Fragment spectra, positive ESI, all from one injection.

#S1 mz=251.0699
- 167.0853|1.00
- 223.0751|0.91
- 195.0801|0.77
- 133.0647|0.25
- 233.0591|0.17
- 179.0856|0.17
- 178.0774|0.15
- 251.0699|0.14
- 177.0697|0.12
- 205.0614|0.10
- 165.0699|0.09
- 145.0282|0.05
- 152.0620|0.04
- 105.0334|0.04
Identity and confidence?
Composition C16H11O3+; not identified further. Estimated probability 1.00. Retention time: 6.3 min.
Peaks: 145.0282 = C9H5O2+ | 165.0699 = C13H9+ (loss of C3H2O3) | 167.0853 = C13H11+ (loss of C3O3) | 177.0697 = C14H9+ (loss of C2H2O3) | 178.0774 = C14H10+• | 179.0856 = C14H11+ (loss of C2O3) | 195.0801 = C14H11O+ (loss of C2O2) | 223.0751 = C15H11O2+ (loss of CO) | 233.0591 = C16H9O2+ (loss of H2O) | 251.0699 = C16H11O3+ (precursor)

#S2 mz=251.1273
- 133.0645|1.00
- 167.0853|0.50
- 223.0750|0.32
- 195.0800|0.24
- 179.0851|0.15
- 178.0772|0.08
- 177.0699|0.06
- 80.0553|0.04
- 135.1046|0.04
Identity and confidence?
Composition C14H19O4+; not identified further. Estimated probability 0.99. Retention time: 6.4 min.
Peaks: 133.0645 = C9H9O+ | 167.0853 = C13H11+ (loss of CH8O4) | 179.0851 = C14H11+ (loss of H8O4)

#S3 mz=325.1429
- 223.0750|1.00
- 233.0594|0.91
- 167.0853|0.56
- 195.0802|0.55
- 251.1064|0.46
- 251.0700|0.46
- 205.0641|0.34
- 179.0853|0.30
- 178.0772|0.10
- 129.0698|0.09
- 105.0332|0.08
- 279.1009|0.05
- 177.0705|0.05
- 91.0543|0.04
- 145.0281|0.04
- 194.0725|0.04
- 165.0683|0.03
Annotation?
Composition C20H21O4+; not identified further. Estimated probability 0.99. Retention time: 6.4 min.
Peaks: 91.0543 = C7H7+ | 105.0332 = C7H5O+ | 129.0698 = C10H9+ | 167.0853 = C13H11+ | 177.0705 = C14H9+ | 178.0772 = C14H10+• | 179.0853 = C14H11+ | 195.0802 = C14H11O+ | 205.0641 = C15H9O+ | 223.0750 = C15H11O2+ | 251.0700 = C16H11O3+ (loss of C4H10O) | 251.1064 = C17H15O2+ (loss of C3H6O2) | 279.1009 = C18H15O3+ (loss of C2H6O)

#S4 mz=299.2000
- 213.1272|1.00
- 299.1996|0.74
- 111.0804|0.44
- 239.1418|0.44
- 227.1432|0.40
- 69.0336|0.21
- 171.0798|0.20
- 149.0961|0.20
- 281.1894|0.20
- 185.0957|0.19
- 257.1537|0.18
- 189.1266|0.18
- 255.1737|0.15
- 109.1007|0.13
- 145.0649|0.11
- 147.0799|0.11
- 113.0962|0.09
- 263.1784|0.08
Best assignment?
Composition C20H27O2+; not identified further. Estimated probability 1.00. Retention time: 6.4 min.
Peaks: 69.0336 = C4H5O+ | 109.1007 = C8H13+ | 111.0804 = C7H11O+ | 113.0962 = C7H13O+ | 145.0649 = C10H9O+ | 147.0799 = C10H11O+ | 149.0961 = C10H13O+ | 171.0798 = C12H11O+ | 185.0957 = C13H13O+ | 189.1266 = C13H17O+ | 213.1272 = C15H17O+ (loss of C5H10O) | 227.1432 = C16H19O+ (loss of C4H8O) | 239.1418 = C17H19O+ (loss of C3H8O) | 255.1737 = C18H23O+ (loss of C2H4O) | 257.1537 = C17H21O2+ (loss of C3H6) | 263.1784 = C20H23+ (loss of 2 H2O) | 281.1894 = C20H25O+ (loss of H2O) | 299.1996 = C20H27O2+ (precursor)

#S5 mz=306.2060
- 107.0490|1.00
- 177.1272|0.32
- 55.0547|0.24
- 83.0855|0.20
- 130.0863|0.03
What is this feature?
Composition C18H28NO3+; not identified further. Estimated probability 1.00. Retention time: 6.4 min.
Peaks: 55.0547 = C4H7+ | 83.0855 = C6H11+ | 107.0490 = C7H7O+ | 177.1272 = C12H17O+

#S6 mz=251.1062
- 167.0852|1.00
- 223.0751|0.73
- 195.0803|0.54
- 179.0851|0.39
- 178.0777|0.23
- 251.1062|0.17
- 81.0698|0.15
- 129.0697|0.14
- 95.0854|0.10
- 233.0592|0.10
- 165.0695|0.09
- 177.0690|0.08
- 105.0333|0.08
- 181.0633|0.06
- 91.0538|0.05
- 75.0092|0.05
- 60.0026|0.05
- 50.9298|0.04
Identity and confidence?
Composition C17H15O2+; not identified further. Estimated probability 1.00. Retention time: 6.4 min.
Peaks: 81.0698 = C6H9+ | 91.0538 = C7H7+ | 105.0333 = C7H5O+ | 129.0697 = C10H9+ | 165.0695 = C13H9+ (loss of C4H6O2) | 167.0852 = C13H11+ (loss of C4H4O2) | 177.0690 = C14H9+ (loss of C3H6O2) | 178.0777 = C14H10+• | 179.0851 = C14H11+ (loss of C3H4O2) | 195.0803 = C14H11O+ (loss of C3H4O) | 223.0751 = C15H11O2+ (loss of C2H4) | 251.1062 = C17H15O2+ (precursor)

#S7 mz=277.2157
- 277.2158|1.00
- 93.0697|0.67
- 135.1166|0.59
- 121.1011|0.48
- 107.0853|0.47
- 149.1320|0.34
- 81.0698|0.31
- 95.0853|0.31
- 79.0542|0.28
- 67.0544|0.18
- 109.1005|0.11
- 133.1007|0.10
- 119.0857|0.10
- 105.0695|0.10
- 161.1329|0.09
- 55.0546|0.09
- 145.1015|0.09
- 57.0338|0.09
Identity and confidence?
FA 18:3;O, C18H30O3, [M+H-H2O]+ (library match). Only the carbons, unsaturation and extra oxygens of the chain are known. Retention time: 6.5 min.
Peaks: 55.0546 = C4H7+ | 67.0544 = C5H7+ | 79.0542 = C6H7+ | 81.0698 = C6H9+ | 93.0697 = C7H9+ | 95.0853 = C7H11+ | 105.0695 = C8H9+ | 107.0853 = C8H11+ | 109.1005 = C8H13+ | 119.0857 = C9H11+ | 121.1011 = C9H13+ | 133.1007 = C10H13+ | 135.1166 = C10H15+ | 145.1015 = C11H13+ | 149.1320 = C11H17+ | 161.1329 = C12H17+ | 277.2158 = C18H29O2+ (precursor)

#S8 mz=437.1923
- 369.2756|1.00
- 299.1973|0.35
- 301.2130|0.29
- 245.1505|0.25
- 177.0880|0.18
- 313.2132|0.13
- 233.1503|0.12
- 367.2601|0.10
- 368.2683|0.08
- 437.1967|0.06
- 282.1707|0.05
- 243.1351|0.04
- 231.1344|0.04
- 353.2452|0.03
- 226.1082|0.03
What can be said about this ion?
Not annotated. Retention time: 6.5 min.

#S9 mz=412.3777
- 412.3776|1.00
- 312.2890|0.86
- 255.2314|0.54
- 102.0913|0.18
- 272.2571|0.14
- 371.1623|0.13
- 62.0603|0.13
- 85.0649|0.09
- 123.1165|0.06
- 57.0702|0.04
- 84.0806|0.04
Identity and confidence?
C25H50NO3+; most likely C25H49NO3 as [M+H]+. No structure assigned. Class: Fatty Acyls. Estimated probability 0.89. Retention time: 6.5 min.
Ranked candidates for C25H49NO3 [M+H]+: CCCCCCCCCCCCCC(=O)OCCN1C(C)(C)CC(O)CC1(C)C (in silico), p=0.18 | not listed, p=0.82
Peaks: 57.0702 = C4H9+ | 62.0603 = C2H8NO+ | 84.0806 = C5H10N+ | 85.0649 = C5H9O+ | 102.0913 = C5H12NO+ | 123.1165 = C9H15+ | 255.2314 = C16H31O2+ | 272.2571 = C16H34NO2+ | 312.2890 = C19H38NO2+ | 412.3776 = C25H50NO3+ (precursor)

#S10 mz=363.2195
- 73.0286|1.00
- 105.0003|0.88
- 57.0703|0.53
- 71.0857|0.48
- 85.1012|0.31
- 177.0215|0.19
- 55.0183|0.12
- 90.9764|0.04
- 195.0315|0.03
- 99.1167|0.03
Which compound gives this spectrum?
Ion formula probably C18H35O5S+. Estimated probability 0.80. Retention time: 6.6 min.
Ranked candidates for C18H34O5S [M+H]+: CCCCCCCCCCCCOC(=O)CCS(=O)CCC(=O)O (in silico), p=0.17 | not listed, p=0.83
Peaks: 55.0183 = C3H3O+ | 57.0703 = C4H9+ | 71.0857 = C5H11+ | 73.0286 = C3H5O2+ | 85.1012 = C6H13+ | 105.0003 = C3H5O2S+ | 177.0215 = C6H9O4S+

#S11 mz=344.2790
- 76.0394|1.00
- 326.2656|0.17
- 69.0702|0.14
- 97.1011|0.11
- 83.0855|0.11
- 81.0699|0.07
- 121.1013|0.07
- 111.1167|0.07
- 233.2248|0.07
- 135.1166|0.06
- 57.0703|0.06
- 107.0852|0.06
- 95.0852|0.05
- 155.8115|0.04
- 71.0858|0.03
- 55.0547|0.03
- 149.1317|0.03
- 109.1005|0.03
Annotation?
Composition C19H38NO4+; not identified further. Class: Carboxylic acids and derivatives. Estimated probability 1.00. Retention time: 6.8 min.
Peaks: 57.0703 = C4H9+ | 69.0702 = C5H9+ | 76.0394 = C2H6NO2+ | 81.0699 = C6H9+ | 83.0855 = C6H11+ | 95.0852 = C7H11+ | 97.1011 = C7H13+ | 107.0852 = C8H11+ | 111.1167 = C8H15+ | 121.1013 = C9H13+ | 135.1166 = C10H15+

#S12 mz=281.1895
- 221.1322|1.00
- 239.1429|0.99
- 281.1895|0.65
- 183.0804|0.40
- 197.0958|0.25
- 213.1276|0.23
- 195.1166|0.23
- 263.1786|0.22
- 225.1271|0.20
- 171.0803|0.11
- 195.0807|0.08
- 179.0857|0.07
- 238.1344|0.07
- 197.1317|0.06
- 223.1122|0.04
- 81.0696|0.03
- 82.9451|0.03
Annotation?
Composition C20H25O+; not identified further. Estimated probability 1.00. Retention time: 6.9 min.
Peaks: 171.0803 = C12H11O+ | 179.0857 = C14H11+ | 183.0804 = C13H11O+ (loss of C7H14) | 195.0807 = C14H11O+ (loss of C6H14) | 195.1166 = C15H15+ (loss of C5H10O) | 197.0958 = C14H13O+ (loss of C6H12) | 197.1317 = C15H17+ (loss of C5H8O) | 213.1276 = C15H17O+ (loss of C5H8) | 221.1322 = C17H17+ (loss of C3H8O) | 223.1122 = C16H15O+ (loss of C4H10) | 225.1271 = C16H17O+ (loss of C4H8) | 239.1429 = C17H19O+ (loss of C3H6) | 263.1786 = C20H23+ (loss of H2O) | 281.1895 = C20H25O+ (precursor)

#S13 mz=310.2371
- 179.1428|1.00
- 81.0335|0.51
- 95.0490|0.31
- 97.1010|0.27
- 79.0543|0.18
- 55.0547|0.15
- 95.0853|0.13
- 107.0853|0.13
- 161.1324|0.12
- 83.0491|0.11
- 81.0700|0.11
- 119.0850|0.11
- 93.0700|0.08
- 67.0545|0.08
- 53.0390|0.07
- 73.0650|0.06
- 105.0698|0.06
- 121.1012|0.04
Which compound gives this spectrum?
Composition C18H32NO3+; not identified further. Estimated probability 0.99. Retention time: 7.0 min.
Peaks: 53.0390 = C4H5+ | 55.0547 = C4H7+ | 67.0545 = C5H7+ | 73.0650 = C4H9O+ | 79.0543 = C6H7+ | 81.0335 = C5H5O+ | 81.0700 = C6H9+ | 83.0491 = C5H7O+ | 93.0700 = C7H9+ | 95.0490 = C6H7O+ | 95.0853 = C7H11+ | 97.1010 = C7H13+ | 105.0698 = C8H9+ | 107.0853 = C8H11+ | 119.0850 = C9H11+ | 121.1012 = C9H13+ | 161.1324 = C12H17+ | 179.1428 = C12H19O+

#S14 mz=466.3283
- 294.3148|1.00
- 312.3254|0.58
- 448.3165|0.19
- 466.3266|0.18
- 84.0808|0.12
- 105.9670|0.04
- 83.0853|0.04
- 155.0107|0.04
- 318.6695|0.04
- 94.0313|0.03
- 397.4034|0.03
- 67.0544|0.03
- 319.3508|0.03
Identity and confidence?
C23H49NO6P+; most likely C23H48NO6P as [M+H]+. No structure assigned. Class: Glycerophospholipids. Estimated probability 0.95. Retention time: 7.0 min.
Peaks: 84.0808 = C5H10N+ | 294.3148 = C20H40N+ | 312.3254 = C20H42NO+ | 466.3266 = C23H49NO6P+ (precursor)

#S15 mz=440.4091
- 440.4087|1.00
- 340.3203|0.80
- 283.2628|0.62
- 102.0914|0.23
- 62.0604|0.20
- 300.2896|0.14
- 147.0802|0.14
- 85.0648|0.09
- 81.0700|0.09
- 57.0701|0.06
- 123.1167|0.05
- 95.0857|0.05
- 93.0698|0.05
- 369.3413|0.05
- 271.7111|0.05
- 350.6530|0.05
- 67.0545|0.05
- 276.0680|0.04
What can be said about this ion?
C27H54NO3+; most likely C27H53NO3 as [M+H]+. No structure assigned. Class: Fatty Acyls. Estimated probability 0.96. Retention time: 7.3 min.
Ranked candidates for C27H53NO3 [M+H]+: CCCCCCCCCCCCCCCC(=O)OCCN1C(C)(C)CC(O)CC1(C)C (in silico), p=0.20 | not listed, p=0.80
Peaks: 57.0701 = C4H9+ | 62.0604 = C2H8NO+ | 67.0545 = C5H7+ | 81.0700 = C6H9+ | 85.0648 = C5H9O+ | 93.0698 = C7H9+ | 95.0857 = C7H11+ | 102.0914 = C5H12NO+ | 123.1167 = C9H15+ | 147.0802 = C10H11O+ | 283.2628 = C18H35O2+ | 300.2896 = C18H38NO2+ | 340.3203 = C21H42NO2+ | 440.4087 = C27H54NO3+ (precursor)

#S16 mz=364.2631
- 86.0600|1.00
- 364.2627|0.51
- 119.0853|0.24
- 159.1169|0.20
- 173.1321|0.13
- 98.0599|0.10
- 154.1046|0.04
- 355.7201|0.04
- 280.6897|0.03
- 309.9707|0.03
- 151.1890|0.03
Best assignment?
Composition C25H34NO+; not identified further. Estimated probability 0.96. Retention time: 7.3 min.
Peaks: 86.0600 = C4H8NO+ | 98.0599 = C5H8NO+ | 119.0853 = C9H11+ | 159.1169 = C12H15+ | 173.1321 = C13H17+ | 364.2627 = C25H34NO+ (precursor)

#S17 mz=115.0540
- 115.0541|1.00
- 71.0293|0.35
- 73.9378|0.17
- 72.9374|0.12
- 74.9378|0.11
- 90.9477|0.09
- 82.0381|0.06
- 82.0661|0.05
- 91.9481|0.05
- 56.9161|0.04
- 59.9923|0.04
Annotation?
Unknown. Retention time: 7.4 min.

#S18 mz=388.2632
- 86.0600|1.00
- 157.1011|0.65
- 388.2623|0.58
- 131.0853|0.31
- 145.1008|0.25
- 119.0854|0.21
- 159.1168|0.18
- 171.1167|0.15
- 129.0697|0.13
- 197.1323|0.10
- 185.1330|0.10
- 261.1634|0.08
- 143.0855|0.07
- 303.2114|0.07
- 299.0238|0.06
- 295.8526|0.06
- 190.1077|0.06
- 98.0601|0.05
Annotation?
Composition C27H34NO+; not identified further. Estimated probability 0.96. Retention time: 7.4 min.
Peaks: 86.0600 = C4H8NO+ | 98.0601 = C5H8NO+ | 119.0854 = C9H11+ | 129.0697 = C10H9+ | 131.0853 = C10H11+ | 143.0855 = C11H11+ | 145.1008 = C11H13+ | 157.1011 = C12H13+ | 159.1168 = C12H15+ | 171.1167 = C13H15+ | 185.1330 = C14H17+ | 197.1323 = C15H17+ | 261.1634 = C20H21+ | 388.2623 = C27H34NO+ (precursor)

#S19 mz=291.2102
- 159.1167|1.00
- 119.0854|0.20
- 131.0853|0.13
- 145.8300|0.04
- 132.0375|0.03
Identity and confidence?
Composition C22H27+; not identified further. Estimated probability 0.96. Retention time: 7.6 min.
Peaks: 119.0854 = C9H11+ | 131.0853 = C10H11+ | 159.1167 = C12H15+

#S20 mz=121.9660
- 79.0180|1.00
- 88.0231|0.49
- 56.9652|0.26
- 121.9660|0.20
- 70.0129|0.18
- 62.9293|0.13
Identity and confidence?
Unknown. Retention time: 7.8 min.

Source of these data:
Source given for the study: environmental samples
Instrument: Q Exactive
Study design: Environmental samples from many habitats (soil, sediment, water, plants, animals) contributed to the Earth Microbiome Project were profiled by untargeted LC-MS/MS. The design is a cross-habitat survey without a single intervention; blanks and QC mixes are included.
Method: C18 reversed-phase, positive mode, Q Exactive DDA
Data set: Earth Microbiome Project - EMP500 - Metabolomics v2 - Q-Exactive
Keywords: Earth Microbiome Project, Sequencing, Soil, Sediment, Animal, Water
